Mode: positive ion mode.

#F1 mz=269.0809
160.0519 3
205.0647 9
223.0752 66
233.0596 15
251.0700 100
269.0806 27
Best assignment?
Composition C16H13O4+; not identified further. (p = 1.00). Retention 193 s.
Assigned peaks: 269.0806 precursor | 251.0700 C16H11O3+ loss of H2O | 233.0596 C16H9O2+ loss of 2 H2O | 223.0752 C15H11O2+ loss of CH2O2 | 205.0647 C15H9O+ loss of CH2O2 + H2O

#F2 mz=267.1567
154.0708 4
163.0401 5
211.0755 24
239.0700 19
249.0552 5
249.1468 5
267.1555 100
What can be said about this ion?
Unknown. Retention 184 s.

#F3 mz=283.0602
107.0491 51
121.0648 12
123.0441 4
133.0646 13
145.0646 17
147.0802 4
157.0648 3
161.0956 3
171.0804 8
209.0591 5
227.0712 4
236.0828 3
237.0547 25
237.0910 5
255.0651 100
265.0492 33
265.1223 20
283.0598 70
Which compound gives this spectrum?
Composition C16H11O5+; not identified further. (p = 1.00). Retention 192 s.
Assigned peaks: 283.0598 precursor | 265.0492 C16H9O4+ loss of H2O | 255.0651 C15H11O4+ loss of CO | 237.0547 C15H9O3+ loss of CH2O2 | 209.0591 C14H9O2+ loss of C2H2O3

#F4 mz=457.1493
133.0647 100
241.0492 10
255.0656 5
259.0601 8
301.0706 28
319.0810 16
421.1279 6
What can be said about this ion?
Precursor ion composition C24H25O9+; no structure assigned. Retention 185 s.
Assigned peaks: 421.1279 C24H21O7+ loss of 2 H2O | 319.0810 C16H15O7+ | 301.0706 C16H13O6+ | 259.0601 C14H11O5+ | 255.0656 C15H11O4+ | 241.0492 C14H9O4+ | 133.0647 C9H9O+

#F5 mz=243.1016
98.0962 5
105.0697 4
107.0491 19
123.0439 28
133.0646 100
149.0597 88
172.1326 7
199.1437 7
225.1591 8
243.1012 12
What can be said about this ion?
Formula C15H14O3, ion [M+H]+. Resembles Equol (Oc1ccc(C2COc3cc(O)ccc3C2)cc1) but not peak for peak; possibly an isomer. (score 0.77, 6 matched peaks). Retention 170 s.
Assigned peaks: 243.1012 precursor | 149.0597 C9H9O2+ loss of C6H6O | 133.0646 C9H9O+ | 123.0439 C7H7O2+ | 107.0491 C7H7O+ | 105.0697 C8H9+

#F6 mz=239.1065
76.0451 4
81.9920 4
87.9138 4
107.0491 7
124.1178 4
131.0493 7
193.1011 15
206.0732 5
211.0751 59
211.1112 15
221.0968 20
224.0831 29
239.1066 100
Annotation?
Composition C16H15O2+; not identified further. (p = 1.00). Retention 174 s.
Assigned peaks: 239.1066 precursor | 224.0831 C15H12O2+• | 221.0968 C16H13O+ loss of H2O | 211.1112 C15H15O+ loss of CO | 211.0751 C14H11O2+ loss of C2H4 | 193.1011 C15H13+ loss of CH2O2 | 131.0493 C9H7O+ | 107.0491 C7H7O+

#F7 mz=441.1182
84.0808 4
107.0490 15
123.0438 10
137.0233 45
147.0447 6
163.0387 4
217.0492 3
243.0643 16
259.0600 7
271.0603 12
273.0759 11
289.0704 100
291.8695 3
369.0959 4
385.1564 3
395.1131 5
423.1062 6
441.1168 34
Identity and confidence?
Composition C23H21O9+; not identified further. Likely class: Flavonoids. (p = 0.97). Retention 191 s.
Assigned peaks: 441.1168 precursor | 423.1062 C23H19O8+ loss of H2O | 395.1131 C22H19O7+ loss of CH2O2 | 369.0959 C20H17O7+ loss of C3H4O2 | 289.0704 C15H13O6+ | 273.0759 C15H13O5+ | 271.0603 C15H11O5+ | 259.0600 C14H11O5+ | 243.0643 C14H11O4+ | 163.0387 C9H7O3+ | 147.0447 C9H7O2+ | 137.0233 C7H5O3+ | 123.0438 C7H7O2+ | 107.0490 C7H7O+

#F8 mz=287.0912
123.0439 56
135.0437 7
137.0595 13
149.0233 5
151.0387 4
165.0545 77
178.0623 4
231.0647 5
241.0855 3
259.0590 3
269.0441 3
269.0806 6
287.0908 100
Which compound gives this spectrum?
Ion C16H15O5+, likely [M+H]+ of C16H14O5; structure open. (p = 0.79). Retention 173 s.
Assigned peaks: 287.0908 precursor | 269.0806 C16H13O4+ loss of H2O | 259.0590 C14H11O5+ loss of C2H4 | 231.0647 C13H11O4+ loss of C3H4O | 165.0545 C9H9O3+ | 151.0387 C8H7O3+ | 149.0233 C8H5O3+ | 137.0595 C8H9O2+ | 135.0437 C8H7O2+ | 123.0439 C7H7O2+

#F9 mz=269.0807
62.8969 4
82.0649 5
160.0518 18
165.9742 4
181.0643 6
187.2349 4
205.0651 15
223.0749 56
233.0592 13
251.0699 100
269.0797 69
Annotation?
Composition C16H13O4+; not identified further. (p = 1.00). Retention 170 s.
Assigned peaks: 269.0797 precursor | 251.0699 C16H11O3+ loss of H2O | 233.0592 C16H9O2+ loss of 2 H2O | 223.0749 C15H11O2+ loss of CH2O2 | 205.0651 C15H9O+ loss of CH2O2 + H2O | 181.0643 C13H9O+ loss of C3H4O3 | 160.0518 C10H8O2+•

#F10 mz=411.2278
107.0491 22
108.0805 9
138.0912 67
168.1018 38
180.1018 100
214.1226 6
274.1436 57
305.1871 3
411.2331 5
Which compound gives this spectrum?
Ion C24H31N2O4+, likely [M+H]+ of C24H30N2O4; structure open. (p = 0.89). Retention 188 s.
Assigned peaks: 274.1436 C16H20NO3+ | 214.1226 C14H16NO+ | 180.1018 C10H14NO2+ | 168.1018 C9H14NO2+ | 138.0912 C8H12NO+ | 108.0805 C7H10N+ | 107.0491 C7H7O+

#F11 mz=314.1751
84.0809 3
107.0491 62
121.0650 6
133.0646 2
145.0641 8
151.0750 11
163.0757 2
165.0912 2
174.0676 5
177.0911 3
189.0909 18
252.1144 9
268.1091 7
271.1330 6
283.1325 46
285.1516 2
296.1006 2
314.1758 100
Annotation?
[M+H]+ of Armepavine (C19H23NO3); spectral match. COc1cc2c(cc1OC)C(Cc1ccc(O)cc1)N(C)CC2. Class: Organoheterocyclic compounds / Isoquinolines and derivatives. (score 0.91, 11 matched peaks). Retention 168 s.
Assigned peaks: 314.1758 precursor | 283.1325 C18H19O3+ loss of CH5N | 271.1330 C17H19O3+ loss of C2H5N | 268.1091 C17H16O3+• | 252.1144 C17H16O2+• | 189.0909 C12H13O2+ | 177.0911 C11H13O2+ | 151.0750 C9H11O2+ | 145.0641 C10H9O+ | 121.0650 C8H9O+ methoxybenzyl | 107.0491 C7H7O+ hydroxybenzyl

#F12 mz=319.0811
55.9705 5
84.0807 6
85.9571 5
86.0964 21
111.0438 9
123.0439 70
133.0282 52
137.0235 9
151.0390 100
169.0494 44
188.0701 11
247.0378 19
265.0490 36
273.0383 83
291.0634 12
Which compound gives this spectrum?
Formula C16H14O7 ([M+H]+), rings plus double bonds: 10. No structure assigned. Retention 173 s.
Assigned peaks: 273.0383 C14H9O6+ loss of C2H6O | 265.0490 C16H9O4+ loss of 3 H2O | 169.0494 C8H9O4+ | 151.0390 C8H7O3+ | 137.0235 C7H5O3+ | 133.0282 C8H5O2+ | 123.0439 C7H7O2+ | 111.0438 C6H7O2+

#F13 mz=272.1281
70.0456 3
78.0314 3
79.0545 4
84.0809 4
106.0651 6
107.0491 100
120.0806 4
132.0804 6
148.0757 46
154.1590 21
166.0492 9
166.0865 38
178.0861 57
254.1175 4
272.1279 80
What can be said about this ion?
Composition C16H18NO3+; not identified further. (p = 0.99). Retention 190 s.
Assigned peaks: 272.1279 precursor | 254.1175 C16H16NO2+ loss of H2O | 178.0861 C10H12NO2+ loss of C6H6O | 166.0865 C9H12NO2+ | 166.0492 C8H8NO3+ | 148.0757 C9H10NO+ | 132.0804 C9H10N+ | 120.0806 C8H10N+ | 107.0491 C7H7O+ | 106.0651 C7H8N+ | 79.0545 C6H7+

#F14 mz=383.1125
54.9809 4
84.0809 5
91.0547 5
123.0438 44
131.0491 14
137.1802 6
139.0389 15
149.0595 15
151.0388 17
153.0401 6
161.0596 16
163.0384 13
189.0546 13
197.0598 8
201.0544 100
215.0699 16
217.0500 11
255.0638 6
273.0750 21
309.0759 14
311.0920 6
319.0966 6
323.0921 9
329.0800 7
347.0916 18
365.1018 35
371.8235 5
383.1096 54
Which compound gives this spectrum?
Not annotated. Retention 170 s.

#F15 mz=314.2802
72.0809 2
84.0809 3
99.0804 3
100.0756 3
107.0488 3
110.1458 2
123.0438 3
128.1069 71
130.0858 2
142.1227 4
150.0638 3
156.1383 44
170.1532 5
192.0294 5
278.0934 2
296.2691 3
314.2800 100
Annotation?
Best ion formula, uncertain: C17H36N3O2+. (p = 0.65). Retention 185 s.
Assigned peaks: 314.2800 precursor | 170.1532 C10H20NO+ | 156.1383 C9H18NO+ | 142.1227 C8H16NO+ | 128.1069 C7H14NO+ | 123.0438 C7H7O2+ | 100.0756 C5H10NO+

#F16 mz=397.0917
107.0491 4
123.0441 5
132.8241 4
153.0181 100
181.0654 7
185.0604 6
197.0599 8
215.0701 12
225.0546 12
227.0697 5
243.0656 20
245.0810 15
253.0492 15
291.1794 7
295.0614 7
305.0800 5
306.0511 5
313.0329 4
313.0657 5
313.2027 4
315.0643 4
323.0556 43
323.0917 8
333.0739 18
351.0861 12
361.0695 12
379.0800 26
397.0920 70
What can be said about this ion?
Composition C21H17O8+; not identified further. (p = 1.00). Retention 181 s.
Assigned peaks: 397.0920 precursor | 379.0800 C21H15O7+ loss of H2O | 361.0695 C21H13O6+ loss of 2 H2O | 351.0861 C20H15O6+ loss of CH2O2 | 323.0917 C19H15O5+ loss of C2H2O3 | 323.0556 C18H11O6+ loss of C3H6O2 | 315.0643 C20H11O4+ loss of CH6O4 | 305.0800 C19H13O4+ loss of C2H4O4 | 253.0492 C15H9O4+ | 245.0810 C14H13O4+ | 243.0656 C14H11O4+ | 227.0697 C14H11O3+ | 225.0546 C14H9O3+ | 215.0701 C13H11O3+ | 197.0599 C13H9O2+ | 185.0604 C12H9O2+ | 181.0654 C13H9O+ | 153.0181 C7H5O4+ | 123.0441 C7H7O2+ | 107.0491 C7H7O+

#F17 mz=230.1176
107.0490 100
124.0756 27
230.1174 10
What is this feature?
Composition C14H16NO2+; not identified further. (p = 1.00). Retention 170 s.
Assigned peaks: 230.1174 precursor | 124.0756 C7H10NO+ | 107.0490 C7H7O+

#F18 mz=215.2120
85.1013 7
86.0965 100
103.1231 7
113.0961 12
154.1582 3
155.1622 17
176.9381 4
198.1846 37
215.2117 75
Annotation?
Ion C12H27N2O+, likely [M+H]+ of C12H26N2O; structure open. Likely class: Carboximidic acids and derivatives. (p = 0.98). Retention 182 s.
Assigned peaks: 215.2117 precursor | 198.1846 C12H24NO+ loss of NH3 | 113.0961 C7H13O+ | 103.1231 C5H15N2+ | 86.0965 C5H12N+ | 85.1013 C6H13+

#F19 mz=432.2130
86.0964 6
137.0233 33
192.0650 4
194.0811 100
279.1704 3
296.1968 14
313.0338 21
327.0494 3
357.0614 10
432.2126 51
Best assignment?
Composition C22H30N3O6+; not identified further. (p = 0.93). Retention 184 s.
Assigned peaks: 432.2126 precursor | 296.1968 C15H26N3O3+ | 194.0811 C10H12NO3+ | 192.0650 C10H10NO3+ | 137.0233 C7H5O3+ | 86.0964 C5H12N+

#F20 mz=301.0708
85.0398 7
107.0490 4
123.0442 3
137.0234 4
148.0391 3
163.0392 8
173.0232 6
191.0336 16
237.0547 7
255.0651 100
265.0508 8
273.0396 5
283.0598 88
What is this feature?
Composition C16H13O6+; not identified further. (p = 1.00). Retention 192 s.
Assigned peaks: 283.0598 C16H11O5+ loss of H2O | 273.0396 C14H9O6+ loss of C2H4 | 255.0651 C15H11O4+ loss of CH2O2 | 237.0547 C15H9O3+ loss of CH2O2 + H2O | 191.0336 C10H7O4+ | 163.0392 C9H7O3+ | 137.0234 C7H5O3+ | 107.0490 C7H7O+

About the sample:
Source given for the study: environmental samples
Acquired on: Q Exactive
Preparation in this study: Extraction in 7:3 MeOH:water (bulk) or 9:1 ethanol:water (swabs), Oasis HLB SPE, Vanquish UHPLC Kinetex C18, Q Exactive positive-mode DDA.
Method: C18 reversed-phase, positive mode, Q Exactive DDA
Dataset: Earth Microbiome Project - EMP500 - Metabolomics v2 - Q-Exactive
